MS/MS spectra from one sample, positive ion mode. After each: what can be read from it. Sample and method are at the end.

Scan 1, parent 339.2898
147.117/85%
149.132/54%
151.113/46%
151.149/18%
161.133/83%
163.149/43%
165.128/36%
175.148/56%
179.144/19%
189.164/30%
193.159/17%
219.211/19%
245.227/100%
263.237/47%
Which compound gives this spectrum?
Composition C21H39O3+; not identified further. This ion alone may not settle the call. Estimated probability 0.95. RT = 4.6 min.
Peaks:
  147.117 = C11H15+
  149.132 = C11H17+
  151.149 = C11H19+
  175.148 = C13H19+
  219.211 = C16H27+
  245.227 = C18H29+ (loss of C3H10O3)
  263.237 = C18H31O+ (loss of C3H8O2)

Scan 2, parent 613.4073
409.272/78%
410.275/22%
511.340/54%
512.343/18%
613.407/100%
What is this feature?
Likely formula C35H58O7 ([M+Na]+, ion C35H58NaO7+). Estimated probability 0.98. RT = 4.8 min.
Peaks:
  409.272 = C25H38NaO3+
  613.407 = precursor

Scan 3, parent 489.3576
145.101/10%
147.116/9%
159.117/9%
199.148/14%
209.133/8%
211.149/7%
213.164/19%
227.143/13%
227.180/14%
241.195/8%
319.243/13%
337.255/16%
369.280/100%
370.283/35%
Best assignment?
Composition C30H49O5+; not identified further. Likely class: Steroids and steroid derivatives. Estimated probability 0.99. RT = 4.8 min.
Peaks:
  145.101 = C11H13+
  147.116 = C11H15+
  159.117 = C12H15+
  199.148 = C15H19+
  213.164 = C16H21+
  227.143 = C16H19O+
  227.180 = C17H23+
  241.195 = C18H25+
  369.280 = C25H37O2+

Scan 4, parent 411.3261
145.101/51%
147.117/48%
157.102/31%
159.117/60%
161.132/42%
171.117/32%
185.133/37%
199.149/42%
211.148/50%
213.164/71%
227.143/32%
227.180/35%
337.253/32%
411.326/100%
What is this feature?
Composition C28H43O2+; not identified further. This ion alone may not settle the call. Estimated probability 0.96. RT = 4.9 min.
Peaks:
  145.101 = C11H13+
  147.117 = C11H15+
  157.102 = C12H13+
  159.117 = C12H15+
  161.132 = C12H17+
  171.117 = C13H15+
  185.133 = C14H17+
  211.148 = C16H19+
  213.164 = C16H21+
  227.143 = C16H19O+
  227.180 = C17H23+
  337.253 = C24H33O+ (loss of C4H10O)
  411.326 = precursor

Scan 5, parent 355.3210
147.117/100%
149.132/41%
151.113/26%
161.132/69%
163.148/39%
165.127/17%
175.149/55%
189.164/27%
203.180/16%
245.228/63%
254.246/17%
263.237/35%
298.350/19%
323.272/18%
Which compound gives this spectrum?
Likely formula C22H42O3 ([M+H]+, ion C22H43O3+). Likely class: Fatty Acyls. Estimated probability 0.95. RT = 4.9 min.
Peaks:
  147.117 = C11H15+
  149.132 = C11H17+
  161.132 = C12H17+
  163.148 = C12H19+
  165.127 = C11H17O+
  175.149 = C13H19+
  189.164 = C14H21+

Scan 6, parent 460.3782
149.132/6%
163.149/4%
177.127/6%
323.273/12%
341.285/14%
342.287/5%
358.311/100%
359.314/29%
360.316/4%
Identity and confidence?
Composition C29H50NO3+; not identified further. Estimated probability 0.90. RT = 5.0 min.
Peaks:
  149.132 = C11H17+
  163.149 = C12H19+
  177.127 = C12H17O+
  341.285 = C24H37O+
  358.311 = C24H40NO+

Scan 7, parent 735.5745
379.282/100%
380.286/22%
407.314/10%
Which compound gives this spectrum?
Composition C42H80NaO8+; not identified further. Likely class: Glycerolipids. Estimated probability 0.95. RT = 5.2 min

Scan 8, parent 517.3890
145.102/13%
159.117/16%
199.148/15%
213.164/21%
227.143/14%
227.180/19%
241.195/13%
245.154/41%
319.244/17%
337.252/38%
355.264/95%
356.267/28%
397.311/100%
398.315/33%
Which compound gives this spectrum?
Composition C32H53O5+; not identified further. Likely class: Steroids and steroid derivatives. Estimated probability 0.92. RT = 5.3 min.
Peaks:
  145.102 = C11H13+
  159.117 = C12H15+
  199.148 = C15H19+
  213.164 = C16H21+
  227.143 = C16H19O+
  227.180 = C17H23+
  241.195 = C18H25+
  245.154 = C16H21O2+
  355.264 = C24H35O2+
  397.311 = C27H41O2+
Possible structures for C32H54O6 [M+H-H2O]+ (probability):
  CCCCCCCC(=O)OC1CCC2(C)C(C1)CC(O)C1C2CC(O)C2(C)C(C(C)CCC(=O)O)CCC12 (0.15)
  CCC(C)C(=O)OC1CCC2(C)C(C1)CC(O)C1C2CC(O)C2(C)C(C(C)CCC(=O)OC(C)C)CCC12 (in silico) (0.03)
  other (0.82)

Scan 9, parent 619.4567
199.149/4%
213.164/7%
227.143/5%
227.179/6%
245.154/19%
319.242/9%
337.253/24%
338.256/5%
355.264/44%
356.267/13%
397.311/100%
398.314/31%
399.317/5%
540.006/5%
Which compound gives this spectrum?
Likely formula C37H62O7 ([M+H]+, ion C37H63O7+). Likely class: Steroids and steroid derivatives. Estimated probability 0.95. RT = 5.3 min.
Peaks:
  199.149 = C15H19+
  213.164 = C16H21+
  227.143 = C16H19O+
  227.179 = C17H23+
  245.154 = C16H21O2+
  319.242 = C24H31+
  337.253 = C24H33O+
  355.264 = C24H35O2+
  397.311 = C27H41O2+

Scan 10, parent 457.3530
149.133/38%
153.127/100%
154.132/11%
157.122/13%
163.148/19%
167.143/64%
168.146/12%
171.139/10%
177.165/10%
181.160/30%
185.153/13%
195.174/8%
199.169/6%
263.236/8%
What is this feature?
Likely formula C26H48O6 ([M+H]+, ion C26H49O6+). Estimated probability 0.98. RT = 5.5 min.
Peaks:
  149.133 = C11H17+
  153.127 = C10H17O+
  157.122 = C9H17O2+
  163.148 = C12H19+
  167.143 = C11H19O+
  185.153 = C11H21O2+
  195.174 = C13H23O+
  199.169 = C12H23O2+
  263.236 = C18H31O+

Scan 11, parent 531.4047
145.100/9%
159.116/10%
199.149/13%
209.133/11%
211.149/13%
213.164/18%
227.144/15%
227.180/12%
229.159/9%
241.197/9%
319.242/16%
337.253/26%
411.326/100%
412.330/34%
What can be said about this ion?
Composition C33H55O5+; not identified further. Estimated probability 0.96. RT = 5.5 min.
Peaks:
  145.100 = C11H13+
  159.116 = C12H15+
  199.149 = C15H19+
  209.133 = C16H17+
  211.149 = C16H19+
  213.164 = C16H21+
  227.144 = C16H19O+
  229.159 = C16H21O+
  411.326 = C28H43O2+

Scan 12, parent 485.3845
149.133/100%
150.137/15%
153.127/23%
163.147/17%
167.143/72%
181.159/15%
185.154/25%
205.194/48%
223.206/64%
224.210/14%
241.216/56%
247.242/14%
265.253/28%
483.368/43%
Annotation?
Likely formula C28H52O6 ([M+H]+, ion C28H53O6+). Estimated probability 0.98. RT = 5.6 min.
Peaks:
  149.133 = C11H17+
  153.127 = C10H17O+
  163.147 = C12H19+
  167.143 = C11H19O+
  181.159 = C12H21O+
  185.154 = C11H21O2+
  205.194 = C15H25+
  223.206 = C15H27O+
  241.216 = C15H29O2+
  247.242 = C18H31+
  265.253 = C18H33O+

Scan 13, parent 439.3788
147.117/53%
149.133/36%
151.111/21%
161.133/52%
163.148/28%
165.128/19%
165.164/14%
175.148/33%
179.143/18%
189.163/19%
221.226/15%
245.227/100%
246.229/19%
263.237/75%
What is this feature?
Putatively Ricinoleic acid-C9:0 (C27H50O4, [M+H]+): CCCCCCCCC(=O)OC(CC=CCCCCCCCC(=O)O)CCCCCC Chain isomers are possible. RT = 6.6 min.
Peaks:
  147.117 = C11H15+
  149.133 = C11H17+
  151.111 = C10H15O+
  161.133 = C12H17+
  163.148 = C12H19+
  165.128 = C11H17O+
  165.164 = C12H21+
  175.148 = C13H19+
  179.143 = C12H19O+
  189.163 = C14H21+
  221.226 = C16H29+
  263.237 = C18H31O+

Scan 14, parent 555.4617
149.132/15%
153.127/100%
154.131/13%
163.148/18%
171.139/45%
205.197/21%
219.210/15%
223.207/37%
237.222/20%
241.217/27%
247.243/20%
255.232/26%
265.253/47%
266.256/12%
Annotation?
Likely formula C33H62O6 ([M+H]+, ion C33H63O6+). Likely class: Fatty Acyls. Estimated probability 0.90. RT = 6.7 min.
Peaks:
  149.132 = C11H17+
  153.127 = C10H17O+
  163.148 = C12H19+
  171.139 = C10H19O2+
  219.210 = C16H27+
  255.232 = C16H31O2+
  265.253 = C18H33O+

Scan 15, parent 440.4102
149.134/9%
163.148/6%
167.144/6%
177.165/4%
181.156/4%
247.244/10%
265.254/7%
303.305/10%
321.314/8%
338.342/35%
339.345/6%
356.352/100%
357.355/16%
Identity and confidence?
Composition C27H54NO3+; not identified further. Estimated probability 0.96. RT = 6.8 min.
Peaks:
  163.148 = C12H19+
  321.314 = C22H41O+
  338.342 = C22H44NO+
  356.352 = C22H46NO2+ (loss of C5H8O)

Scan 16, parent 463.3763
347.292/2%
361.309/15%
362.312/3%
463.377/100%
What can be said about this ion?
Likely formula C27H52O4 ([M+Na]+, ion C27H52NaO4+). Likely class: Fatty Acyls. This ion alone may not settle the call. Estimated probability 0.93. RT = 6.9 min.
Peaks:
  347.292 = C21H40NaO2+
  361.309 = C24H41O2+
  463.377 = precursor

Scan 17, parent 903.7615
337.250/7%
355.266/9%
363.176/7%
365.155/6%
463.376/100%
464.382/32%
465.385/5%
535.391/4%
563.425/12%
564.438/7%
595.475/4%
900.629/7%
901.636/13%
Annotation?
Likely formula C27H52O4 ([2M+Na]+, ion C54H104NaO8+). Likely class: Fatty Acyls. This ion alone may not settle the call. Estimated probability 0.93. RT = 6.9 min.
Peaks:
  563.425 = C32H60NaO6+

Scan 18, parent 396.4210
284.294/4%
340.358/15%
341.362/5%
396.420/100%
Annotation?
Likely formula C26H53NO ([M+H]+, ion C26H54NO+). Estimated probability 0.95. RT = 7.4 min.
Peaks:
  284.294 = C18H38NO+
  340.358 = C22H46NO+ (loss of C4H8)
  396.420 = precursor
Possible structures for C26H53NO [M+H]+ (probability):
  N,N-dibutyloctadecanamide, CCCCCCCCCCCCCCCCCC(=O)N(CCCC)CCCC (0.09)
  N,N-bis(2-methylpropyl)octadecanamide, CCCCCCCCCCCCCCCCCC(=O)N(CC(C)C)CC(C)C (0.03)
  other (0.88)

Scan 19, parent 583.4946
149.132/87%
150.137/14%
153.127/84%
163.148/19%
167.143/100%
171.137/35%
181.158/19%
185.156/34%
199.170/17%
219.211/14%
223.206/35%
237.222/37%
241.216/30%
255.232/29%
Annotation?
Likely formula C35H66O6 ([M+H]+, ion C35H67O6+). Likely class: Fatty Acyls. Estimated probability 0.94. RT = 7.6 min.
Peaks:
  149.132 = C11H17+
  153.127 = C10H17O+
  163.148 = C12H19+
  167.143 = C11H19O+
  171.137 = C10H19O2+
  181.158 = C12H21O+
  219.211 = C16H27+
  223.206 = C15H27O+
  237.222 = C16H29O+
  241.216 = C15H29O2+
  255.232 = C16H31O2+

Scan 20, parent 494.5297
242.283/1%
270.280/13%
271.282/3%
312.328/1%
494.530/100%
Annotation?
Likely formula C33H67NO ([M+H]+, ion C33H68NO+). Estimated probability 0.95. RT = 9.6 min.
Peaks:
  242.283 = C16H36N+
  270.280 = C17H36NO+
  494.530 = precursor
Possible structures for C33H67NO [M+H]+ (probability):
  CCCCCCCCCCCCCCCCNC(=O)CCCCCCCCCCCCCCCC (in silico) (0.18)
  other (0.82)

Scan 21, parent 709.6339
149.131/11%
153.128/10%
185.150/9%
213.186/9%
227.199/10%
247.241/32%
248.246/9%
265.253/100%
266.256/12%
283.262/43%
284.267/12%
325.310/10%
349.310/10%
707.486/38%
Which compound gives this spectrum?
Composition C44H85O6+; not identified further. Likely class: Fatty Acyls. Estimated probability 0.97. RT = 10.3 min.
Peaks:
  227.199 = C14H27O2+
  247.241 = C18H31+
  265.253 = C18H33O+
  283.262 = C18H35O2+
  325.310 = C21H41O2+
  349.310 = C23H41O2+

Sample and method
Acquired on: maXis
Sample: method: LC-MS/MS, maXis Q-ToF, positive mode; material: synthetic acyl ester mixture with fatty acid C5:0; run type: standard
Study: Synthetic mixtures of acyl esters
MassIVE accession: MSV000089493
